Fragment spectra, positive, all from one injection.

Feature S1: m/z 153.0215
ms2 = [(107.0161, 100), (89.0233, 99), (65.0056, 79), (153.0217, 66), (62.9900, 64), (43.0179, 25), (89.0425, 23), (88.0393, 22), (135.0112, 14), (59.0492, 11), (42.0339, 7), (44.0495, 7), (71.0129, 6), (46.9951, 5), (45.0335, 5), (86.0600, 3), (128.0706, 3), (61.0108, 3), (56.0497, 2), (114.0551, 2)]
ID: C4H9O4S+; most likely C4H8O4S as [M+H]+. No structure assigned.
Ranked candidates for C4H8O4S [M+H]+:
  2-hydroxy-3-methylsulfinylpropanoic acid, C[S+]([O-])CC(O)C(=O)O (in silico): 20%
  3-Hydroxy-3-(methyl-sulphinyl)-propanoic acid, C[S+]([O-])C(O)CC(=O)O: 5%
  other: 75%
Assigned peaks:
  153.0217 = C4H9O4S+ precursor
  135.0112 = C4H7O3S+ (loss of H2O)
  107.0161 = C3H7O2S+ (loss of CH2O2)
  89.0233 = C3H5O3+ (loss of CH4OS)
  71.0129 = C3H3O2+ (loss of CH6O2S)
  65.0056 = CH5OS+ (loss of C3H4O3)
  62.9900 = CH3OS+ (loss of C3H6O3)
  59.0492 = C3H7O+ (loss of CH2O3S)
  46.9951 = CH3S+
  45.0335 = C2H5O+
  43.0179 = C2H3O+

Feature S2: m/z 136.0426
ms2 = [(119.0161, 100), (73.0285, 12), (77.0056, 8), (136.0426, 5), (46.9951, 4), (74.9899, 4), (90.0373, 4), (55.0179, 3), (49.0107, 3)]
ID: The ion is C4H10NO2S+.
Assigned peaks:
  136.0426 = C4H10NO2S+ precursor
  119.0161 = C4H7O2S+ (loss of NH3)
  77.0056 = C2H5OS+ (loss of C2H5NO)
  73.0285 = C3H5O2+ (loss of CH5NS)

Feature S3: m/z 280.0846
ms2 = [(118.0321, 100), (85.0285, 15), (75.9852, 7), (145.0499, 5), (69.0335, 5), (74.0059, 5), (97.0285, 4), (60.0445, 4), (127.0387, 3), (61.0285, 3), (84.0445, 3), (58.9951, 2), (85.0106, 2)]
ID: C10H18NO6S+; most likely C10H17NO6S as [M+H]+. No structure assigned. Class: Organooxygen compounds.
Ranked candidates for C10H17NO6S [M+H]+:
  desulfosinigrin, C=CCC(=NO)SC1OC(CO)C(O)C(O)C1O: 14%
  other: 86%
Assigned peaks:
  145.0499 = C6H9O4+
  118.0321 = C4H8NOS+
  85.0285 = C4H5O2+
  75.9852 = CH2NOS+
  74.0059 = C2H4NS+
  69.0335 = C4H5O+

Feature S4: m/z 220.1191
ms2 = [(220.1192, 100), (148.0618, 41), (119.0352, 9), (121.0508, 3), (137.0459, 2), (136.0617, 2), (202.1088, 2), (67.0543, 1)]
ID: The ion is C10H14N5O+.
Assigned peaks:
  220.1192 = C10H14N5O+ precursor
  202.1088 = C10H12N5+ (loss of H2O)
  148.0618 = C6H6N5+ (loss of C4H8O)
  137.0459 = C5H5N4O+ (loss of C5H9N)
  136.0617 = C5H6N5+ (loss of C5H8O)
  121.0508 = C5H5N4+ (loss of C5H9NO)
  119.0352 = C5H3N4+

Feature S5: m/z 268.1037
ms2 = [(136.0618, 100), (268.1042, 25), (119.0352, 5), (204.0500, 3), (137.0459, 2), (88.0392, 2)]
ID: [M+H]+ of Adenosine (C10H13N5O4); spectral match. Nc1ncnc2c1ncn2C1OC(CO)C(O)C1O. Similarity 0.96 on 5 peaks.
Assigned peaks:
  268.1042 = C10H14N5O4+ precursor
  137.0459 = C5H5N4O+
  136.0618 = C5H6N5+ protonated adenine
  119.0352 = C5H3N4+

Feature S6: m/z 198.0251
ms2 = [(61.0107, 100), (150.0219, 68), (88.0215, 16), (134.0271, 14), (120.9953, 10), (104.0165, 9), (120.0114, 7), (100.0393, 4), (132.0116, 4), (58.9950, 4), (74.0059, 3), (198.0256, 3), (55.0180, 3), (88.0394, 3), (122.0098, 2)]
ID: C5H12NO3S2+; most likely C5H11NO3S2 as [M+H]+. No structure assigned.
Assigned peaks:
  198.0256 = C5H12NO3S2+ precursor
  150.0219 = C4H8NO3S+ (loss of CH4S)
  134.0271 = C4H8NO2S+ (loss of CH4OS)
  120.9953 = C3H5O3S+ (loss of C2H7NS)
  120.0114 = C3H6NO2S+ (loss of C2H6OS)
  104.0165 = C3H6NOS+ (loss of C2H6O2S)
  100.0393 = C4H6NO2+ (loss of CH6OS2)
  88.0215 = C3H6NS+
  61.0107 = C2H5S+

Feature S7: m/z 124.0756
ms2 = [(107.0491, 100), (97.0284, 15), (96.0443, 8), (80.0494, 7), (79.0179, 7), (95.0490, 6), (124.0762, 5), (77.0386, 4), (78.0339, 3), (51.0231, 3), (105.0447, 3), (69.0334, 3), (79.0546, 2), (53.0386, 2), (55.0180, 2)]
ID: The ion is C7H10NO+. Class: Benzene and substituted derivatives. Possibly formed in the source.
Assigned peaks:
  124.0762 = C7H10NO+ precursor
  107.0491 = C7H7O+ (loss of NH3)
  96.0443 = C5H6NO+ (loss of C2H4)
  95.0490 = C6H7O+ (loss of CH3N)
  80.0494 = C5H6N+ (loss of C2H4O)
  79.0179 = C5H3O+ (loss of C2H7N)

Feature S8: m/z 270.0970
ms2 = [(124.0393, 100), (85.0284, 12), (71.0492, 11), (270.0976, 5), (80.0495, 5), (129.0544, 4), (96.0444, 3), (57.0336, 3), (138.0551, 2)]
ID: The ion is C12H16NO6+.
Ranked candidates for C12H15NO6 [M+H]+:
  CC1OC([n+]2cccc(C(=O)[O-])c2)C(O)C(O)C1O (in silico): 14%
  CC1OC(OC(=O)c2cccnc2)C(O)C(O)C1O: 7%
  other: 79%
Assigned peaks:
  270.0976 = C12H16NO6+ precursor
  124.0393 = C6H6NO2+
  85.0284 = C4H5O2+
  80.0495 = C5H6N+
  71.0492 = C4H7O+
